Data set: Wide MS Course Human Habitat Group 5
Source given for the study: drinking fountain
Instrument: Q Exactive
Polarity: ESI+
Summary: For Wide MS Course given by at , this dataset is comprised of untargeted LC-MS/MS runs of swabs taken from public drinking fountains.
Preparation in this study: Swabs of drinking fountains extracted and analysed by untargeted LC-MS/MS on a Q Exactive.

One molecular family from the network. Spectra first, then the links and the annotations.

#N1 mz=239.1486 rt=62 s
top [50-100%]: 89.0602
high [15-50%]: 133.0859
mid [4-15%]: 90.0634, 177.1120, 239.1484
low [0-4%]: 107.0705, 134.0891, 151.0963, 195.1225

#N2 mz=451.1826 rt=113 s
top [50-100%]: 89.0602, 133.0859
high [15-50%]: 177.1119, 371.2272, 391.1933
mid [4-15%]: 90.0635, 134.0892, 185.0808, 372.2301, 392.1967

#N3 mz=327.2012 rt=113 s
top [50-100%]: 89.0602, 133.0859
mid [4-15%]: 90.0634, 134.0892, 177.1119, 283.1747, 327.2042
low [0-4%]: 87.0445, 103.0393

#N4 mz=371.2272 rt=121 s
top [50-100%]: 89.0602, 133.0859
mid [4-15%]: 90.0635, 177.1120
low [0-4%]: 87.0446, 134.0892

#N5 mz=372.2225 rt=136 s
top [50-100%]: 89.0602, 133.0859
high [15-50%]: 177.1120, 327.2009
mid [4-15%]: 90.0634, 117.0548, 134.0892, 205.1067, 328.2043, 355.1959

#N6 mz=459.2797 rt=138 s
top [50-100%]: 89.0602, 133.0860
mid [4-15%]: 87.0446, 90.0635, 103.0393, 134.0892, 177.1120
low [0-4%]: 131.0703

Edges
N6 = N4 +C4H8O2 (88.0525)
N6 = N3 +C6H12O3 (132.0785)
N4 = N1 +C6H12O3 (132.0786)
N5 = N4 +N -CH (0.9953)
N2 = N4 +O3S (79.9554)

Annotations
N6: Level 3: C20H42O11 | [M+H]+ | decaethylene glycol or isomer | OCCOCCOCCOCCOCCOCCOCCOCCOCCOCCO
N4: Fragments: 177.1120 C8H17O4+, 133.0859 C6H13O3+, 89.0602 C4H9O2+. The ion is C16H35O9+.
N3: Fragment formulas: 283.1747 C12H27O7+, 177.1119 C8H17O4+, 89.0602 C4H9O2+. The ion is C14H31O8+.
N1: The ion is C10H23O6+. May be an in-source fragment.
N5: Main product ions: 355.1959 C15H31O9+, 327.2009 C14H31O8+, 177.1120 C8H17O4+, 89.0602 C4H9O2+. Likely formula C15H30O9 ([M+NH4]+, ion C15H34NO9+). Class: Carboxylic acids and derivatives.
N2: Likely formula C16H34O12S ([M+H]+, ion C16H35O12S+).
